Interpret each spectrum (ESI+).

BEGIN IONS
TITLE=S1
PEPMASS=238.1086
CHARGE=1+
91.0543 12 C7H7+ benzyl/tropylium
118.0662 5 C8H8N+
119.0500 21 C8H7O+
120.0851 5
123.0433 36
136.0762 100 C8H10NO+ tyrosine immonium
137.0794 13
147.0439 11 C9H7O2+
165.0552 26 C9H9O3+ from *C(Cc1ccc(O)cc1)C(=O)O
182.0807 6 C9H12NO3+ from *NC(Cc1ccc(O)cc1)C(=O)O
END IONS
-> [M+H]+ of C12H15NO4; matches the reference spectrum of O=C(CC)NC(Cc1ccc(O)cc1)C(=O)O. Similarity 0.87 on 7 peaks. Eluted at 2.2 min.

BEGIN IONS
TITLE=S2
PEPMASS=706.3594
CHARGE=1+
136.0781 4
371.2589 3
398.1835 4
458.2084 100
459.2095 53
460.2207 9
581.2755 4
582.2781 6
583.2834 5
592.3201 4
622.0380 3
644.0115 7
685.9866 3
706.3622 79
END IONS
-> Level 4: C42H48FN5O2S | [M+H]+. Eluted at 4.5 min.

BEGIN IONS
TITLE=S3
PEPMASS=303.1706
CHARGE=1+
147.0809 6 C10H11O+
166.0852 11
198.0918 5 C13H12NO+
198.1251 5
216.1175 6
226.1256 8
227.1169 7
228.1264 14 C14H16N2O+•
230.1411 15 C14H18N2O+•
243.1501 100 C15H19N2O+
244.1572 9
257.1641 6
287.1320 8
303.1708 11 C17H23N2O3+ precursor
END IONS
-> Composition C17H23N2O3+; not identified further. Estimated probability 0.94. Eluted at 4.8 min.

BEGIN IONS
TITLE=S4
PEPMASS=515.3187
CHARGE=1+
72.0816 28 C4H10N+
129.0654 10 C5H9N2O2+
129.1035 24 C6H13N2O+
157.0977 27 C7H13N2O2+
171.1139 9 C8H15N2O2+
171.1503 100 C9H19N2O+
172.1519 11
183.1150 8
189.1250 18
199.1447 88 C10H19N2O2+
200.1421 15
225.1978 8
228.1340 65 C10H18N3O3+
229.1390 9
269.1308 8
270.1835 26
282.1790 9
299.2109 19
317.1807 17
327.2054 52 C17H29NO5+•
398.2739 17
399.2853 8 C21H39N2O5+
END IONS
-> C23H43N6O7+; most likely C23H42N6O7 as [M+H]+. No structure assigned. Estimated probability 0.93. Eluted at 2.5 min.
Possible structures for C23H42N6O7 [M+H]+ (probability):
CC(NC(=O)C(NC(=O)CNC(=O)C(C)NC(=O)C(NC(=O)C(N)C(C)C)C(C)C)C(C)C)C(=O)O (in silico) (0.17)
none of these (0.83)

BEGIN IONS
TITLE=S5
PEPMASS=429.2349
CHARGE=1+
70.0658 17 C4H8N+
72.0811 8 C4H10N+
169.0992 8
169.1346 5 C9H17N2O+
185.0915 8 C8H13N2O3+
213.0841 7 C4H13N4O6+
215.1002 4
215.1397 100 C10H19N2O3+
216.1416 16
330.1664 6 C14H24N3O6+
END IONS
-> C19H33N4O7+; most likely C19H32N4O7 as [M+H]+. No structure assigned. Class: Polypeptides. Estimated probability 0.98. Eluted at 1.8 min.
Possible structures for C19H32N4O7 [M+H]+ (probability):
CC(C)C(N)C(=O)NC(CC(=O)O)C(=O)N1CCCC1C(=O)NC(C(=O)O)C(C)C (in silico) (0.22)
none of these (0.78)

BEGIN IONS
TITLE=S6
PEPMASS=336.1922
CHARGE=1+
86.0964 6 C5H12N+
120.0811 100 C8H10N+
121.0843 11
128.0701 2
130.0662 3
132.1008 3
143.1197 3
168.0995 3
177.1028 24 C10H13N2O+
178.1069 3
END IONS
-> C17H26N3O4+; most likely C17H25N3O4 as [M+H]+. No structure assigned. Estimated probability 0.96. Eluted at 3.3 min.
Possible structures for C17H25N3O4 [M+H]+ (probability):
Gly-Phe-Leu, CC(C)CC(NC(=O)C(Cc1ccccc1)NC(=O)CN)C(=O)O (0.20)
Gly-Phe-Ile, CCC(C)C(NC(=O)C(Cc1ccccc1)NC(=O)CN)C(=O)O (0.06)
Phe-Gly-Leu, CC(C)CC(NC(=O)CNC(=O)C(N)Cc1ccccc1)C(=O)O (0.03)
none of these (0.71)

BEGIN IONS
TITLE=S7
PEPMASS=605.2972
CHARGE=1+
148.0759 25 C9H10NO+
166.0869 62 C9H12NO2+
167.0922 13
180.1024 100 C10H14NO2+
181.1054 7
273.1370 7
273.1595 13 C16H21N2O2+
287.1384 30
291.1699 25 C16H23N2O3+
299.1398 30 C17H19N2O3+
303.1712 48 C17H23N2O3+
304.1703 8 C21H22NO+
305.1502 28 C16H21N2O4+
359.1617 7 C19H23N2O5+
452.2215 25
453.2244 6
462.2035 12 C26H28N3O5+
480.2131 48 C26H30N3O6+
481.2195 22
482.2273 9
527.1997 15
587.2869 21 C33H39N4O6+
END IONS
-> C33H41N4O7+; most likely C33H40N4O7 as [M+H]+. No structure assigned. Class: Tetrapyrroles and derivatives. Estimated probability 0.95. Eluted at 4.7 min.

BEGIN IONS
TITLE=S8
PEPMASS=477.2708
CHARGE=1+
70.0658 4 C4H8N+
72.0816 9 C4H10N+
91.0537 3
115.0877 3
116.0708 41 C5H10NO2+
119.0509 2
136.0760 100 C8H10NO+
137.0793 8
147.0450 3
157.0975 3
171.1494 60 C9H19N2O+
172.1530 6
175.1193 3
199.1443 36 C10H19N2O2+
200.1451 6
235.1451 4 C13H19N2O2+
262.1073 4
279.1341 38 C14H19N2O4+
280.1364 6
362.2077 2
END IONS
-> C24H37N4O6+; most likely C24H36N4O6 as [M+H]+. No structure assigned. Estimated probability 1.00. Eluted at 2.8 min.
Possible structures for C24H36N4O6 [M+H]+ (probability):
CC(C)C(N)C(=O)NC(C(=O)NC(Cc1ccc(O)cc1)C(=O)N1CCCC1C(=O)O)C(C)C (in silico) (0.22)
none of these (0.78)

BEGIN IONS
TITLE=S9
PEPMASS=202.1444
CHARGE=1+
72.0810 4 C4H10N+
86.0971 100 C5H12N+
87.1010 5
132.1021 16 C6H14NO2+
145.0853 4
188.0401 4
END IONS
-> C10H20NO3+; most likely C10H19NO3 as [M+H]+. No structure assigned. Class: Carboxylic acids and derivatives. Estimated probability 0.97. Eluted at 3.7 min.

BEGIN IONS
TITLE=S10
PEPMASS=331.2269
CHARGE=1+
105.0710 47 C8H9+
107.0868 33
119.0852 35 C9H11+
133.1017 28 C10H13+
143.0844 31
145.1016 45 C11H13+
147.1171 38 C11H15+
149.1342 45
157.1021 47 C12H13+
159.1176 49 C12H15+
161.0965 59 C11H13O+
171.1166 37 C13H15+
175.1142 37
197.1328 26 C15H17+
199.1477 24 C15H19+
211.1493 36 C16H19+
253.1949 100 C19H25+
254.2008 30
271.2061 92 C19H27O+
283.2056 27
295.2084 32
331.2249 58 C21H31O3+ precursor
END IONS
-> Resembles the [M+H-H2O]+ spectrum of 7-hydroxy-1,4a-dimethyl-9-oxo-7-propan-2-yl-2,3,4,4b,5,6,10,10a-octahydrophenanthrene-1-carboxylic acid (CC(C)C1(O)C=C2C(=O)CC3C(C)(C(=O)O)CCCC3(C)C2CC1, m/z 317.2111); the precursor differs by +CH2. That gives C21H31O3+. The link is tentative. Eluted at 3.8 min.

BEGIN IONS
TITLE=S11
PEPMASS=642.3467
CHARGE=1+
70.0655 14 C4H8N+
86.0967 12 C5H12N+
167.0834 11
184.1102 16
186.0869 14 C7H12N3O3+
187.1077 17 C8H15N2O3+
201.1237 17 C9H17N2O3+
212.1034 81 C9H14N3O3+
213.1059 14
242.1521 20
283.1401 44
284.1440 13
301.1468 10 C7H21N6O7+
317.1812 18 C11H23N7O4+•
325.1890 31
326.1812 13 C13H28NO8+
343.1974 18
351.2062 18
397.2089 17
414.2339 100 C17H36NO10+
415.2423 14
511.2527 9 C22H35N6O8+
END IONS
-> C28H48N7O10+; most likely C28H47N7O10 as [M+H]+. No structure assigned. Estimated probability 0.96. Eluted at 3.3 min.

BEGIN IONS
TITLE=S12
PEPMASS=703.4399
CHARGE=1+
116.0700 15 C5H10NO2+
136.0760 22 C8H10NO+
171.1467 11
199.1807 30 C11H23N2O+
227.1757 100 C12H23N2O2+
228.1789 17
235.1431 14 C11H17N5O+•
263.1379 19
277.1537 12
279.1327 44
312.2292 10 C16H30N3O3+
326.2447 87 C17H32N3O3+
327.2453 14
376.2206 15 C15H30N5O6+
378.2042 10 C19H28N3O5+
397.3181 15 C21H41N4O3+
425.3127 17
475.2962 10
489.3105 17 C28H43NO6+•
560.3784 10 C27H52N4O8+•
588.3799 15
644.0170 17
END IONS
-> C36H59N6O8+; most likely C36H58N6O8 as [M+H]+. No structure assigned. Estimated probability 0.98. Eluted at 3.8 min.
Possible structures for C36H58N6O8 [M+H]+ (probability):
CC(C)CC(N)C(=O)NC(CC(C)C)C(=O)NC(C(=O)NC(C(=O)NC(Cc1ccc(O)cc1)C(=O)N1CCCC1C(=O)O)C(C)C)C(C)C (in silico) (0.11)
none of these (0.89)

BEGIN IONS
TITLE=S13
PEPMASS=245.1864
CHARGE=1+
70.0642 9
84.0817 7 C5H10N+
86.0971 100 C5H12N+
130.0846 10
132.1037 6
159.0354 15
177.0439 9
195.0592 6
224.0784 6
END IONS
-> C12H25N2O3+; most likely C12H24N2O3 as [M+H]+. No structure assigned. Class: Carboxylic acids and derivatives. Estimated probability 0.98. Eluted at 2.7 min.
Possible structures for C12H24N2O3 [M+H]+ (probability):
Leucylleucine, CC(C)CC(N)C(=O)NC(CC(C)C)C(=O)O (0.30)
H-Leu-Ile-OH, CCC(C)C(NC(=O)C(N)CC(C)C)C(=O)O (0.10)
H-Ile-Leu-OH, CCC(C)C(N)C(=O)NC(CC(C)C)C(=O)O (0.05)
none of these (0.55)

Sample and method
Organism: Acinonyx jubatus
Instrument: maXis
Preparation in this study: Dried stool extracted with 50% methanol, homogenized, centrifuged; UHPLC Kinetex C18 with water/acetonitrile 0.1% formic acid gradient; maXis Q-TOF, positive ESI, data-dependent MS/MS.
Sample metadata: material: feces; health: healthy
Study: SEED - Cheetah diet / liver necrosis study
Keywords: cheetah, liver, diet, food, fecal
